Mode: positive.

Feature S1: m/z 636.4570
STRONG (>25%): 145.060 184.073 [C5H15NO4P+] 495.439 [C31H59O4+]. MEDIUM (5-25%): 57.070 [C4H9+] 69.070 [C5H9+] 71.086 [C5H11+] 81.070 [C6H9+] 83.086 [C6H11+] 85.101 [C6H13+] 95.086 [C7H11+] 97.101 [C7H13+] 109.101 [C8H13+] 123.116 396.291.
Annotation: The ion is C33H67NO8P+. Class: Glycerophospholipids. RT 23.2 min.

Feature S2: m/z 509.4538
STRONG (>25%): 57.070 [C4H9+] 67.055 [C5H7+] 69.070 [C5H9+] 71.086 [C5H11+] 81.070 [C6H9+] 83.086 [C6H11+] 85.101 [C6H13+] 95.086 [C7H11+] 97.101 [C7H13+] 109.101 [C8H13+] 123.117. MEDIUM (5-25%): 89.060 111.117 [C8H15+] 137.132 [C10H17+].
Annotation: Tentative composition C32H61O4+. RT 23.2 min.

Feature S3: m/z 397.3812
STRONG (>25%): 81.070 [C6H9+] 95.086 [C7H11+] 109.101 [C8H13+] 123.117 135.116 [C10H15+] 137.132 [C10H17+] 243.210 [C18H27+] 397.383 [precursor]. MEDIUM (5-25%): 83.086 [C6H11+] 97.101 [C7H13+] 149.132 [C11H17+] 231.210 [C17H27+] 259.241 [C19H31+] 285.256.
Annotation: The ion is C29H49+. Class: Steroids and steroid derivatives. RT 23.4 min.

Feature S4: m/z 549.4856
STRONG (>25%): 57.070 [C4H9+] 67.055 [C5H7+] 69.070 [C5H9+] 71.086 [C5H11+] 81.070 [C6H9+] 83.086 [C6H11+] 85.101 [C6H13+] 95.086 [C7H11+] 97.101 [C7H13+] 109.101 [C8H13+] 121.101 [C9H13+] 123.116 549.488 [precursor]. MEDIUM (5-25%): 135.116 [C10H15+].
Annotation: The ion is C35H65O4+. Class: Glycerolipids. RT 23.2 min.

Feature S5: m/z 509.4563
STRONG (>25%): 57.071 [C4H9+] 67.055 [C5H7+] 69.071 [C5H9+] 71.086 [C5H11+] 81.070 [C6H9+] 83.086 [C6H11+] 85.102 [C6H13+] 95.086 [C7H11+] 97.102 [C7H13+] 109.101 [C8H13+] 111.117 [C8H15+] 123.117 509.460 [precursor]. MEDIUM (5-25%): 137.132 [C10H17+].
Annotation: Tentative composition C32H61O4+. RT 23.4 min.

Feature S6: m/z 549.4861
STRONG (>25%): 57.070 [C4H9+] 67.055 [C5H7+] 69.070 [C5H9+] 71.086 [C5H11+] 81.070 [C6H9+] 83.086 [C6H11+] 85.101 [C6H13+] 95.086 [C7H11+] 97.101 [C7H13+] 109.101 [C8H13+] 111.117 [C8H15+] 121.101 [C9H13+] 123.117 549.489 [precursor].
Annotation: The ion is C35H65O4+. Class: Glycerolipids. RT 23.4 min.

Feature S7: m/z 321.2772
STRONG (>25%): 57.070 [C4H9+] 71.086 [C5H11+] 85.101 [C6H13+] 195.137 [C12H19O2+] 237.184 [C15H25O2+ (C6H12 lost)] 321.278 [precursor]. MEDIUM (5-25%): 111.044 [C6H7O2+]. WEAK (<5%): 66.889 123.044 [C7H7O2+].
Annotation: Likely formula C21H36O2 ([M+H]+, ion C21H37O2+). RT 23.2 min.
Ranked candidates for C21H36O2 [M+H]+: Zobelliphol, CC(C)CCCCCCc1c(O)cc(CCCC(C)C)cc1O, p=21%; none of these, p=79%

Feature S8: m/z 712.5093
STRONG (>25%): 74.097 [C4H12N+] 184.073 [C5H15NO4P+] 523.469. MEDIUM (5-25%): 83.086 [C6H11+] 95.086 [C7H11+] 97.101 [C7H13+] 109.101 [C8H13+] 123.117. WEAK (<5%): 71.086 [C5H11+] 81.070 [C6H9+] 137.132 [C10H17+] 197.188 502.498 [C34H64NO+].
Annotation: Precursor ion composition C36H75NO10P+; no structure assigned. RT 23.3 min.

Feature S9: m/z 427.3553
STRONG (>25%): 273.221 [C19H29O+] 315.231 [C21H31O2+] 409.347 [C29H45O+ (H2O lost)] 427.357 [precursor]. MEDIUM (5-25%): 121.029 [C7H5O2+] 121.101 [C9H13+] 243.175 [C17H23O+] 261.186 273.186 333.076 391.335 [C29H43+ (2 H2O lost)]. WEAK (<5%): 149.096 [C10H13O+] 229.159 [C16H21O+] 255.175 [C18H23O+].
Annotation: The ion is C29H47O2+. RT 23.4 min.

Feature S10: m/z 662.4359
STRONG (>25%): 58.066 [C3H8N+] 109.101 [C8H13+] 507.403 [C31H55O5+]. MEDIUM (5-25%): 67.055 [C5H7+] 69.070 [C5H9+] 81.070 [C6H9+] 83.086 [C6H11+] 95.086 [C7H11+] 97.101 [C7H13+] 155.106 [C9H15O2+] 173.117 [C9H17O3+] 184.073 [C5H15NO4P+]. WEAK (<5%): 123.117.
Annotation: Likely formula C34H64NO9P ([M+H]+, ion C34H65NO9P+). Class: Glycerophospholipids. RT 23.3 min.

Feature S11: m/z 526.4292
STRONG (>25%): 89.060 133.086. MEDIUM (5-25%): 57.070 [C4H9+] 71.086 [C5H11+] 95.086 [C7H11+] 177.112. WEAK (<5%): 83.086 [C6H11+] 488.186 492.409.
Annotation: Likely formula C27H56O8 ([M+NH4]+, ion C27H60NO8+). Class: Organooxygen compounds. RT 23.2 min.
Ranked candidates for C27H56O8 [M+NH4]+: CCCCCCCCCCCCCOCCOCCOCCOCCOCCOCCOCCO, p=19%; CCCCCCCCCCCC(C)OCCOCCOCCOCCOCCOCCOCCO (in silico), p=10%; none of these, p=71%

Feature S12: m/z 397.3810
STRONG (>25%): 81.070 [C6H9+] 95.086 [C7H11+] 109.101 [C8H13+] 123.117 135.116 [C10H15+] 137.132 [C10H17+] 149.132 [C11H17+] 231.210 [C17H27+] 243.210 [C18H27+] 397.383 [precursor]. MEDIUM (5-25%): 83.086 [C6H11+] 97.101 [C7H13+] 189.163 [C14H21+] 217.194 [C16H25+].
Annotation: The ion is C29H49+. Class: Steroids and steroid derivatives. RT 23.2 min.

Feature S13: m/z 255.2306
STRONG (>25%): 57.070 [C4H9+] 69.070 [C5H9+] 83.086 [C6H11+] 97.101 [C7H13+] 98.984 111.117 [C8H15+]. MEDIUM (5-25%): 55.055 [C4H7+] 71.086 [C5H11+] 81.070 [C6H9+] 85.101 [C6H13+] 109.101 [C8H13+] 121.101 [C9H13+] 125.132 [C9H17+] 255.230 [precursor].
Annotation: The ion is C16H31O2+. Class: Fatty Acyls. RT 23.2 min.

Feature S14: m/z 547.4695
STRONG (>25%): 55.055 [C4H7+] 67.055 [C5H7+] 69.070 [C5H9+] 81.070 [C6H9+] 83.086 [C6H11+] 93.070 [C7H9+] 95.086 [C7H11+] 97.101 [C7H13+] 107.085 [C8H11+] 109.101 [C8H13+] 121.101 [C9H13+] 123.116 135.116 [C10H15+] 547.469 [precursor].
Annotation: The ion is C35H63O4+. Class: Glycerolipids. RT 23.3 min.

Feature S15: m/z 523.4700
STRONG (>25%): 57.070 [C4H9+] 67.055 [C5H7+] 69.070 [C5H9+] 71.086 [C5H11+] 81.070 [C6H9+] 83.086 [C6H11+] 85.101 [C6H13+] 95.086 [C7H11+] 97.101 [C7H13+] 109.101 [C8H13+] 123.117 523.472 [precursor]. MEDIUM (5-25%): 111.117 [C8H15+] 137.132 [C10H17+].
Annotation: Likely formula C33H64O5 ([M+H-H2O]+, ion C33H63O4+). Class: Glycerolipids. RT 23.3 min.

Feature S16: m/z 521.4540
STRONG (>25%): 57.070 [C4H9+] 67.055 [C5H7+] 69.070 [C5H9+] 71.086 [C5H11+] 81.070 [C6H9+] 83.086 [C6H11+] 95.086 [C7H11+] 97.065 [C6H9O+] 97.101 [C7H13+] 109.101 [C8H13+] 121.101 [C9H13+] 123.117 135.116 [C10H15+] 285.241 [C17H33O3+].
Annotation: The ion is C33H61O4+. Class: Glycerolipids. RT 23.3 min.

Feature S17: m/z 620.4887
STRONG (>25%): 184.073 [C9H12O4+•] 334.240 [C17H36NO3S+] 352.250 [C17H38NO4S+]. MEDIUM (5-25%): 95.086 [C7H11+] 124.006 [C2H6NO3S+] 479.409 584.468 [C34H66NO4S+ (2 H2O lost)]. WEAK (<5%): 69.070 [C5H9+] 81.070 [C6H9+] 109.101 [C8H13+] 602.480 [C34H68NO5S+ (H2O lost)].
Annotation: Level 4: C34H69NO6S | [M+H]+. RT 23.3 min.

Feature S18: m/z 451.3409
STRONG (>25%): 95.086 [C7H11+]. MEDIUM (5-25%): 66.948 67.055 [C5H7+] 69.071 [C5H9+] 81.070 [C6H9+] 83.086 [C6H11+] 97.102 [C7H13+] 109.101 [C8H13+] 121.102 [C9H13+] 123.117 135.117 [C10H15+] 451.341 [precursor]. WEAK (<5%): 97.065 [C6H9O+] 141.091 [C8H13O2+].
Annotation: The ion is C27H47O5+. RT 23.4 min.

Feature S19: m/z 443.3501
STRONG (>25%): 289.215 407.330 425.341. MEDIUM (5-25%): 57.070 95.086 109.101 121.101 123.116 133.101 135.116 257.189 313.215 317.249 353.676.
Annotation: No confident match or formula. RT 23.4 min.

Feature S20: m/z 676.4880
STRONG (>25%): 184.073 [C5H15NO4P+] 299.257 [C18H35O3+] 535.471 [C34H63O4+] 589.460 [C33H66O6P+ (C3H5NO2 lost)] 676.492 [precursor]. MEDIUM (5-25%): 71.086 [C5H11+] 81.070 [C6H9+] 83.086 [C6H11+] 95.086 [C7H11+] 97.101 [C7H13+] 109.101 [C8H13+] 121.101 [C9H13+] 436.286 658.483.
Annotation: The ion is C36H71NO8P+. Class: Glycerophospholipids. RT 23.2 min.

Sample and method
Species: Maribacter aestuarii
MS platform: Q Exactive Plus
Preparation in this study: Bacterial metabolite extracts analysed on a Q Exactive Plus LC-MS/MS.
Sample metadata: setting: Wadden Sea isolate; material: bacterial metabolite extract
Data set: microbeMASST submission MPI Bremen
